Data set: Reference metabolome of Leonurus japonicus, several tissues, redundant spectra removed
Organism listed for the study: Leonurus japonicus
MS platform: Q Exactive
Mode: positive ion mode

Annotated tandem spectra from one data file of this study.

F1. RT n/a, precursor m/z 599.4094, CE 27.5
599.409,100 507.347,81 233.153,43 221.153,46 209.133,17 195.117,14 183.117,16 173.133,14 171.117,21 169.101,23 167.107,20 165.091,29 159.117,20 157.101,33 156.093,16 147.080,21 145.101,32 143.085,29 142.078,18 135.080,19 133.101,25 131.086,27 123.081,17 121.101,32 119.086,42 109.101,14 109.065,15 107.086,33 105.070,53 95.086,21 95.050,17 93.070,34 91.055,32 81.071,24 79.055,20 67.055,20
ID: Ion formula C40H55O4+; adduct and structure open. Class: Prenol lipids. Estimated probability 0.96.
Peaks: 67.055: C5H7+ | 79.055: C6H7+ | 81.071: C6H9+ | 91.055: C7H7+ | 93.070: C7H9+ | 95.050: C6H7O+ | 95.086: C7H11+ | 105.070: C8H9+ | 107.086: C8H11+ | 109.065: C7H9O+ | 109.101: C8H13+ | 119.086: C9H11+ | 121.101: C9H13+ | 123.081: C8H11O+ | 131.086: C10H11+ | 133.101: C10H13+ | 135.080: C9H11O+ | 142.078: C11H10+• | 143.085: C11H11+ | 145.101: C11H13+ | 147.080: C10H11O+ | 156.093: C12H12+• | 157.101: C12H13+ | 159.117: C12H15+ | 165.091: C10H13O2+ | 167.107: C10H15O2+ | 169.101: C13H13+ | 171.117: C13H15+ | 173.133: C13H17+ | 183.117: C14H15+ | 195.117: C15H15+ | 209.133: C16H17+ | 233.153: C15H21O2+ | 507.347: C33H47O4+ | 599.409: precursor

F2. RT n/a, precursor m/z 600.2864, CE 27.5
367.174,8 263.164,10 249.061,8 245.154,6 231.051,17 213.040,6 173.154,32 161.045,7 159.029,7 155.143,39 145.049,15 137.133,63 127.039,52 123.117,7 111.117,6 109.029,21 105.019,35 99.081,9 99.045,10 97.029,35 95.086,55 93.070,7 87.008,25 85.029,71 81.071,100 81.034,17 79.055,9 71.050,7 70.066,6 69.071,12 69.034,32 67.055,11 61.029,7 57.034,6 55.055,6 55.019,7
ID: Ion C25H46NO15+, likely [M+NH4]+ of C25H42O15; structure open. Estimated probability 0.98.
Peaks: 55.019: C3H3O+ | 55.055: C4H7+ | 57.034: C3H5O+ | 61.029: C2H5O2+ | 67.055: C5H7+ | 69.034: C4H5O+ | 69.071: C5H9+ | 71.050: C4H7O+ | 79.055: C6H7+ | 81.034: C5H5O+ | 81.071: C6H9+ | 85.029: C4H5O2+ | 87.008: C3H3O3+ | 93.070: C7H9+ | 95.086: C7H11+ | 97.029: C5H5O2+ | 99.045: C5H7O2+ | 99.081: C6H11O+ | 105.019: C3H5O4+ | 109.029: C6H5O2+ | 111.117: C8H15+ | 123.117: C9H15+ | 127.039: C6H7O3+ | 137.133: C10H17+ | 145.049: C6H9O4+ | 155.143: C10H19O+ | 159.029: C6H7O5+ | 161.045: C6H9O5+ | 173.154: C10H21O2+ | 213.040: C9H9O6+ | 231.051: C9H11O7+ | 245.154: C16H21O2+ | 249.061: C9H13O8+ | 263.164: C16H23O3+

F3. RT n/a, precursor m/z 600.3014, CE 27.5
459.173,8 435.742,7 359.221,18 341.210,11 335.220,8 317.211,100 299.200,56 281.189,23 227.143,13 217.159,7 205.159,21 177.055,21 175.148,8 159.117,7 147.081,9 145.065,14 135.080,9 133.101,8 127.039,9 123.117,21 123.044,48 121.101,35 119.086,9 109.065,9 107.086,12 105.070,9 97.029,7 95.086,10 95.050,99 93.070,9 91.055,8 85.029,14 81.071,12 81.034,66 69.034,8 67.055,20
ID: Ion C29H46NO12+, likely [M+NH4]+ of C29H42O12; structure open. Estimated probability 0.95.
Peaks: 67.055: C5H7+ | 69.034: C4H5O+ | 81.034: C5H5O+ | 81.071: C6H9+ | 85.029: C4H5O2+ | 91.055: C7H7+ | 93.070: C7H9+ | 95.050: C6H7O+ | 95.086: C7H11+ | 97.029: C5H5O2+ | 105.070: C8H9+ | 107.086: C8H11+ | 109.065: C7H9O+ | 119.086: C9H11+ | 121.101: C9H13+ | 123.044: C7H7O2+ | 123.117: C9H15+ | 127.039: C6H7O3+ | 133.101: C10H13+ | 135.080: C9H11O+ | 145.065: C10H9O+ | 147.081: C10H11O+ | 159.117: C12H15+ | 175.148: C13H19+ | 177.055: C10H9O3+ | 205.159: C14H21O+ | 217.159: C15H21O+ | 227.143: C16H19O+ | 299.200: C20H27O2+ | 317.211: C20H29O3+ | 359.221: C22H31O4+

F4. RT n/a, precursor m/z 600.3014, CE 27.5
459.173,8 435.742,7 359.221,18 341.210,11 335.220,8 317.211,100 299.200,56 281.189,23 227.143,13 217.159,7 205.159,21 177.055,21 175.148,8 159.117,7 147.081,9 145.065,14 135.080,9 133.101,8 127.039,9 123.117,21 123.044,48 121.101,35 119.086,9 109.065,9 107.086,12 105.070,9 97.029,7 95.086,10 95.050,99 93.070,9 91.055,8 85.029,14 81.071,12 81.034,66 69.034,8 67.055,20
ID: Ion C29H46NO12+, likely [M+NH4]+ of C29H42O12; structure open. Estimated probability 0.95.
Peaks: 67.055: C5H7+ | 69.034: C4H5O+ | 81.034: C5H5O+ | 81.071: C6H9+ | 85.029: C4H5O2+ | 91.055: C7H7+ | 93.070: C7H9+ | 95.050: C6H7O+ | 95.086: C7H11+ | 97.029: C5H5O2+ | 105.070: C8H9+ | 107.086: C8H11+ | 109.065: C7H9O+ | 119.086: C9H11+ | 121.101: C9H13+ | 123.044: C7H7O2+ | 123.117: C9H15+ | 127.039: C6H7O3+ | 133.101: C10H13+ | 135.080: C9H11O+ | 145.065: C10H9O+ | 147.081: C10H11O+ | 159.117: C12H15+ | 175.148: C13H19+ | 177.055: C10H9O3+ | 205.159: C14H21O+ | 217.159: C15H21O+ | 227.143: C16H19O+ | 299.200: C20H27O2+ | 317.211: C20H29O3+ | 359.221: C22H31O4+

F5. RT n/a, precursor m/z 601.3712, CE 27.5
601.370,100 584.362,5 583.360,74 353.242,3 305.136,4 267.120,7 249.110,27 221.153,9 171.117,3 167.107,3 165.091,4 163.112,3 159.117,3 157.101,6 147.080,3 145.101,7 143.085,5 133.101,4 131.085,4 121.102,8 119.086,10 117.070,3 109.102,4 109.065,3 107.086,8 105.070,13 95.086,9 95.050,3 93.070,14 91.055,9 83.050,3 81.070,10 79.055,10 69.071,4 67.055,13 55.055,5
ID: Ion C33H54NaO8+, likely [M+Na]+ of C33H54O8; structure open. Estimated probability 0.99.
Peaks: 55.055: C4H7+ | 67.055: C5H7+ | 69.071: C5H9+ | 79.055: C6H7+ | 81.070: C6H9+ | 91.055: C7H7+ | 93.070: C7H9+ | 95.086: C7H11+ | 105.070: C8H9+ | 107.086: C8H11+ | 109.102: C8H13+ | 117.070: C9H9+ | 119.086: C9H11+ | 121.102: C9H13+ | 131.085: C10H11+ | 133.101: C10H13+ | 143.085: C11H11+ | 145.101: C11H13+ | 157.101: C12H13+ | 165.091: C10H13O2+ | 167.107: C10H15O2+ | 249.110: C12H18NaO4+ | 267.120: C12H20NaO5+ | 305.136: C15H22NaO5+ | 583.360: C33H52NaO7+ | 601.370: precursor

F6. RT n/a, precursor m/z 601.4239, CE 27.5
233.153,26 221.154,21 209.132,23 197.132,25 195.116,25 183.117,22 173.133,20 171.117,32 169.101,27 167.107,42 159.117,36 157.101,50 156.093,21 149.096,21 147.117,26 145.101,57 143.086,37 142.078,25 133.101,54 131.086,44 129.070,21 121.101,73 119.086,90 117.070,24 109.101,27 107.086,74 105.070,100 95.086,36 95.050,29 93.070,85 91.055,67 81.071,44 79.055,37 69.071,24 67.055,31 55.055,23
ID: Ion formula C40H57O4+; adduct and structure open. Class: Prenol lipids. Estimated probability 0.99.
Peaks: 55.055: C4H7+ | 67.055: C5H7+ | 69.071: C5H9+ | 79.055: C6H7+ | 81.071: C6H9+ | 91.055: C7H7+ | 93.070: C7H9+ | 95.050: C6H7O+ | 95.086: C7H11+ | 105.070: C8H9+ | 107.086: C8H11+ | 109.101: C8H13+ | 117.070: C9H9+ | 119.086: C9H11+ | 121.101: C9H13+ | 129.070: C10H9+ | 131.086: C10H11+ | 133.101: C10H13+ | 142.078: C11H10+• | 143.086: C11H11+ | 145.101: C11H13+ | 147.117: C11H15+ | 149.096: C10H13O+ | 156.093: C12H12+• | 157.101: C12H13+ | 159.117: C12H15+ | 167.107: C10H15O2+ | 169.101: C13H13+ | 171.117: C13H15+ | 173.133: C13H17+ | 183.117: C14H15+ | 195.116: C15H15+ | 197.132: C15H17+ | 209.132: C16H17+ | 221.154: C14H21O2+

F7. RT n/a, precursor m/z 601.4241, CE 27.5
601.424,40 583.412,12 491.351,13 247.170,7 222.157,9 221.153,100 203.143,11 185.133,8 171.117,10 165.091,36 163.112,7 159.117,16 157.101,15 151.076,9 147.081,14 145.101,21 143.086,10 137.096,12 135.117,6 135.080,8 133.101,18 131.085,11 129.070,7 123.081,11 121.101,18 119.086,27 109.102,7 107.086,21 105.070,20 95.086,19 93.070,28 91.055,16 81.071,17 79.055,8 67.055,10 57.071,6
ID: Ion formula C40H57O4+; adduct and structure open. Class: Prenol lipids. Estimated probability 1.00.
Peaks: 57.071: C4H9+ | 67.055: C5H7+ | 79.055: C6H7+ | 81.071: C6H9+ | 91.055: C7H7+ | 93.070: C7H9+ | 95.086: C7H11+ | 105.070: C8H9+ | 107.086: C8H11+ | 109.102: C8H13+ | 119.086: C9H11+ | 121.101: C9H13+ | 123.081: C8H11O+ | 129.070: C10H9+ | 131.085: C10H11+ | 133.101: C10H13+ | 135.080: C9H11O+ | 135.117: C10H15+ | 137.096: C9H13O+ | 143.086: C11H11+ | 145.101: C11H13+ | 147.081: C10H11O+ | 151.076: C9H11O2+ | 157.101: C12H13+ | 159.117: C12H15+ | 163.112: C11H15O+ | 165.091: C10H13O2+ | 171.117: C13H15+ | 185.133: C14H17+ | 203.143: C14H19O+ | 221.153: C14H21O2+ | 247.170: C16H23O2+ | 601.424: precursor

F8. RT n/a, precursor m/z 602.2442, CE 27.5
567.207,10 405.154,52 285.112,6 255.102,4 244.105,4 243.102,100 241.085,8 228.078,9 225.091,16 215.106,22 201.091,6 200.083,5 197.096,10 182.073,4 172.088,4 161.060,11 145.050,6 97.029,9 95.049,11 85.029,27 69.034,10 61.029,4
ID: Ion C27H40NO14+, likely [M+NH4]+ of C27H36O14; structure open. Estimated probability 0.99.
Peaks: 61.029: C2H5O2+ | 69.034: C4H5O+ | 85.029: C4H5O2+ | 95.049: C6H7O+ | 97.029: C5H5O2+ | 145.050: C6H9O4+ | 161.060: C10H9O2+ | 197.096: C14H13O+ | 201.091: C13H13O2+ | 215.106: C14H15O2+ | 225.091: C15H13O2+ | 243.102: C15H15O3+ | 255.102: C16H15O3+ | 405.154: C21H25O8+ | 567.207: C27H35O13+

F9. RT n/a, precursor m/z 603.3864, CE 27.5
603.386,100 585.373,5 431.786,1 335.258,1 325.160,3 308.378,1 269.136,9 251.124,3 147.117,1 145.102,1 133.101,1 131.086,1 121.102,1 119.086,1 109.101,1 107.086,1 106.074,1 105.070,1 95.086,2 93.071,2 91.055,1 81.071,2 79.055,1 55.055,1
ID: Ion C33H56NaO8+, likely [M+Na]+ of C33H56O8; structure open. Estimated probability 0.98.
Peaks: 55.055: C4H7+ | 79.055: C6H7+ | 81.071: C6H9+ | 91.055: C7H7+ | 93.071: C7H9+ | 95.086: C7H11+ | 105.070: C8H9+ | 107.086: C8H11+ | 109.101: C8H13+ | 119.086: C9H11+ | 121.102: C9H13+ | 131.086: C10H11+ | 133.101: C10H13+ | 145.102: C11H13+ | 147.117: C11H15+ | 269.136: C12H22NaO5+ | 335.258: C21H35O3+ | 603.386: precursor

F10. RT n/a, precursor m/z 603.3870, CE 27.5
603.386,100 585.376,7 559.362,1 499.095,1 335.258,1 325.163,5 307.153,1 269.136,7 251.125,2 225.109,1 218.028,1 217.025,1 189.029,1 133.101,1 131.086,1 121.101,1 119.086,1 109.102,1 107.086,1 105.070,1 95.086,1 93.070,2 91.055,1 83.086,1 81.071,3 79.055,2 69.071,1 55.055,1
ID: Ion C33H56NaO8+, likely [M+Na]+ of C33H56O8; structure open. Estimated probability 0.98.
Peaks: 55.055: C4H7+ | 69.071: C5H9+ | 79.055: C6H7+ | 81.071: C6H9+ | 83.086: C6H11+ | 91.055: C7H7+ | 93.070: C7H9+ | 95.086: C7H11+ | 105.070: C8H9+ | 107.086: C8H11+ | 109.102: C8H13+ | 119.086: C9H11+ | 121.101: C9H13+ | 131.086: C10H11+ | 133.101: C10H13+ | 251.125: C12H20NaO4+ | 269.136: C12H22NaO5+ | 307.153: C15H24NaO5+ | 325.163: C15H26NaO6+ | 335.258: C21H35O3+ | 585.376: C33H54NaO7+ | 603.386: precursor

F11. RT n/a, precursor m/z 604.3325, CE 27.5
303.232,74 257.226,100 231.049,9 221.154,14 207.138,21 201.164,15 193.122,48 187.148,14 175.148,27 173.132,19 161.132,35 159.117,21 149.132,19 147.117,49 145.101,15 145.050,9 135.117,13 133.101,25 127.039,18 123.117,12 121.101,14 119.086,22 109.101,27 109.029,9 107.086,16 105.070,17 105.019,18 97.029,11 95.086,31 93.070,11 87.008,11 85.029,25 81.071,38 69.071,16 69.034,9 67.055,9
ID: Ion C29H50NO12+, likely [M+NH4]+ of C29H46O12; structure open. Estimated probability 0.94.
Peaks: 67.055: C5H7+ | 69.034: C4H5O+ | 69.071: C5H9+ | 81.071: C6H9+ | 85.029: C4H5O2+ | 87.008: C3H3O3+ | 93.070: C7H9+ | 95.086: C7H11+ | 97.029: C5H5O2+ | 105.019: C3H5O4+ | 105.070: C8H9+ | 107.086: C8H11+ | 109.029: C6H5O2+ | 109.101: C8H13+ | 119.086: C9H11+ | 121.101: C9H13+ | 123.117: C9H15+ | 127.039: C6H7O3+ | 133.101: C10H13+ | 135.117: C10H15+ | 145.050: C6H9O4+ | 145.101: C11H13+ | 147.117: C11H15+ | 149.132: C11H17+ | 159.117: C12H15+ | 161.132: C12H17+ | 173.132: C13H17+ | 175.148: C13H19+ | 187.148: C14H19+ | 193.122: C12H17O2+ | 201.164: C15H21+ | 207.138: C13H19O2+ | 221.154: C14H21O2+ | 231.049: C9H11O7+ | 257.226: C19H29+ | 303.232: C20H31O2+

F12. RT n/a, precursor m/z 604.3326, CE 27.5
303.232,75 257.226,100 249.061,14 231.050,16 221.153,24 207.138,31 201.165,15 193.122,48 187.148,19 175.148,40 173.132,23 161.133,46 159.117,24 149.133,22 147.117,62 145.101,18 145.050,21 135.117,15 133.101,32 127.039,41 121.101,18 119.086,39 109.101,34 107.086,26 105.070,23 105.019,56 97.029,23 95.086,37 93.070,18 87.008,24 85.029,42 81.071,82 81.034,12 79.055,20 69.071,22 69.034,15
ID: Ion C29H50NO12+, likely [M+NH4]+ of C29H46O12; structure open. Estimated probability 0.95.
Peaks: 69.034: C4H5O+ | 69.071: C5H9+ | 79.055: C6H7+ | 81.034: C5H5O+ | 81.071: C6H9+ | 85.029: C4H5O2+ | 87.008: C3H3O3+ | 93.070: C7H9+ | 95.086: C7H11+ | 97.029: C5H5O2+ | 105.019: C3H5O4+ | 105.070: C8H9+ | 107.086: C8H11+ | 109.101: C8H13+ | 119.086: C9H11+ | 121.101: C9H13+ | 127.039: C6H7O3+ | 133.101: C10H13+ | 135.117: C10H15+ | 145.050: C6H9O4+ | 145.101: C11H13+ | 147.117: C11H15+ | 149.133: C11H17+ | 159.117: C12H15+ | 161.133: C12H17+ | 173.132: C13H17+ | 175.148: C13H19+ | 187.148: C14H19+ | 193.122: C12H17O2+ | 201.165: C15H21+ | 207.138: C13H19O2+ | 221.153: C14H21O2+ | 231.050: C9H11O7+ | 249.061: C9H13O8+ | 257.226: C19H29+ | 303.232: C20H31O2+

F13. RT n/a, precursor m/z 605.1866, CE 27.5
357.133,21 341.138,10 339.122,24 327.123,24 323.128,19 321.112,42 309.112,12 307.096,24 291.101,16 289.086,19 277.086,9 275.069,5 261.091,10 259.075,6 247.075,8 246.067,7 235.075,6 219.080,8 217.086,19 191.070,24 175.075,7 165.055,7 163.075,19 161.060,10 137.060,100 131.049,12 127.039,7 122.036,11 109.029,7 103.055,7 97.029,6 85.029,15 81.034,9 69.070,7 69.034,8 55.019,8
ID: Ion C29H33O14+, likely [M+H]+ of C29H32O14; structure open. Estimated probability 0.81.
Peaks: 55.019: C3H3O+ | 69.034: C4H5O+ | 69.070: C5H9+ | 81.034: C5H5O+ | 85.029: C4H5O2+ | 97.029: C5H5O2+ | 103.055: C8H7+ | 109.029: C6H5O2+ | 122.036: C7H6O2+• | 127.039: C6H7O3+ | 131.049: C9H7O+ | 137.060: C8H9O2+ | 161.060: C10H9O2+ | 163.075: C10H11O2+ | 165.055: C9H9O3+ | 175.075: C11H11O2+ | 191.070: C11H11O3+ | 217.086: C13H13O3+ | 219.080: C16H11O+ | 235.075: C16H11O2+ | 247.075: C17H11O2+ | 261.091: C18H13O2+ | 277.086: C18H13O3+ | 289.086: C19H13O3+ | 291.101: C19H15O3+ | 307.096: C19H15O4+ | 309.112: C19H17O4+ | 321.112: C20H17O4+ | 323.128: C20H19O4+ | 327.123: C19H19O5+ | 339.122: C20H19O5+ | 341.138: C20H21O5+ | 357.133: C20H21O6+

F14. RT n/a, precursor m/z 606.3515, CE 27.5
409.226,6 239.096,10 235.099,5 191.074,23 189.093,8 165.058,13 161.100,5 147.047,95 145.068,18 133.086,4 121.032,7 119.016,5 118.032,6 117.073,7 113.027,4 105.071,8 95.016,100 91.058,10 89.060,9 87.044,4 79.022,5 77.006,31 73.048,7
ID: Not annotated.

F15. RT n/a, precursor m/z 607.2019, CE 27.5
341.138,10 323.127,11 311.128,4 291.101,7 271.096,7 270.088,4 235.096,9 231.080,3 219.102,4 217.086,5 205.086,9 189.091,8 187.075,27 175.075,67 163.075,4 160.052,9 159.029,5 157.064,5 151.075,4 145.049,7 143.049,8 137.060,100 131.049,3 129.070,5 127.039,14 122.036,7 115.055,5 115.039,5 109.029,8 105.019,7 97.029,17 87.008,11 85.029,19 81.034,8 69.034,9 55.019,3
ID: Ion C29H35O14+, likely [M+H]+ of C29H34O14; structure open. Class: Lignan glycosides. Estimated probability 0.94.
Peaks: 69.034: C4H5O+ | 81.034: C5H5O+ | 85.029: C4H5O2+ | 87.008: C3H3O3+ | 97.029: C5H5O2+ | 105.019: C3H5O4+ | 109.029: C6H5O2+ | 115.039: C5H7O3+ | 115.055: C9H7+ | 127.039: C6H7O3+ | 129.070: C10H9+ | 137.060: C8H9O2+ | 143.049: C10H7O+ | 145.049: C6H9O4+ | 151.075: C9H11O2+ | 157.064: C11H9O+ | 159.029: C6H7O5+ | 163.075: C10H11O2+ | 175.075: C11H11O2+ | 187.075: C12H11O2+ | 189.091: C12H13O2+ | 205.086: C12H13O3+ | 217.086: C13H13O3+ | 235.096: C13H15O4+ | 271.096: C16H15O4+ | 291.101: C19H15O3+ | 323.127: C20H19O4+ | 341.138: C20H21O5+
Ranked candidates for C29H34O14 [M+H]+: COc1cc(C2OCC3C(c4ccc(OC5OC(COC(=O)CC(=O)O)C(O)C(O)C5O)c(OC)c4)OCC23)ccc1O (in silico): 15% | not listed: 85%

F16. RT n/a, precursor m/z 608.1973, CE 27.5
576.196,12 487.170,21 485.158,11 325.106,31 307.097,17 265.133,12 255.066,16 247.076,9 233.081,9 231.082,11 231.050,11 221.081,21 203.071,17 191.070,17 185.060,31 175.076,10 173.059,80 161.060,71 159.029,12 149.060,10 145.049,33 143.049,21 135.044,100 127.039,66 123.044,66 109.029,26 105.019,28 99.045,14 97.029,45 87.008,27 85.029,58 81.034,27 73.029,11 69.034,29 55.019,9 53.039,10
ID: Ion formula C28H34NO14+; adduct and structure open. Estimated probability 1.00.
Peaks: 53.039: C4H5+ | 55.019: C3H3O+ | 69.034: C4H5O+ | 73.029: C3H5O2+ | 81.034: C5H5O+ | 85.029: C4H5O2+ | 87.008: C3H3O3+ | 97.029: C5H5O2+ | 99.045: C5H7O2+ | 105.019: C3H5O4+ | 109.029: C6H5O2+ | 123.044: C7H7O2+ | 127.039: C6H7O3+ | 135.044: C8H7O2+ | 143.049: C10H7O+ | 145.049: C6H9O4+ | 149.060: C9H9O2+ | 159.029: C6H7O5+ | 161.060: C10H9O2+ | 173.059: C11H9O2+ | 175.076: C11H11O2+ | 185.060: C12H9O2+ | 191.070: C11H11O3+ | 203.071: C12H11O3+ | 221.081: C12H13O4+ | 231.050: C9H11O7+ | 231.082: C17H11O+ | 233.081: C13H13O4+ | 247.076: C17H11O2+ | 255.066: C15H11O4+ | 307.097: C19H15O4+ | 487.170: C21H29NO12+•

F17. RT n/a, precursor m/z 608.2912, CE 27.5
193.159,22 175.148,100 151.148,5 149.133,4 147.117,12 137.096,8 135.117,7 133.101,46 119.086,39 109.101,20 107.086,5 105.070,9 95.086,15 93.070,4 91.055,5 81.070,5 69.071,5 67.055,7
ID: Ion C27H46NO14+, likely [M+NH4]+ of C27H42O14; structure open. Estimated probability 0.99.
Peaks: 67.055: C5H7+ | 69.071: C5H9+ | 81.070: C6H9+ | 91.055: C7H7+ | 95.086: C7H11+ | 105.070: C8H9+ | 107.086: C8H11+ | 109.101: C8H13+ | 119.086: C9H11+ | 133.101: C10H13+ | 135.117: C10H15+ | 137.096: C9H13O+ | 147.117: C11H15+ | 151.148: C11H19+ | 175.148: C13H19+ | 193.159: C13H21O+

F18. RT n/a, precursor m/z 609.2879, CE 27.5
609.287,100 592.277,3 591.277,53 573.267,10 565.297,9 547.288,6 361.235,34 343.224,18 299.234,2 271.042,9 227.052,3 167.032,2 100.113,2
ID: Ion C29H46NaO12+, likely [M+Na]+ of C29H46O12; structure open. Estimated probability 0.91.
Peaks: 167.032: C6H8NaO4+ | 271.042: C9H12NaO8+ | 343.224: C20H32NaO3+ | 361.235: C20H34NaO4+ | 547.288: C28H44NaO9+ | 591.277: C29H44NaO11+ | 609.287: precursor
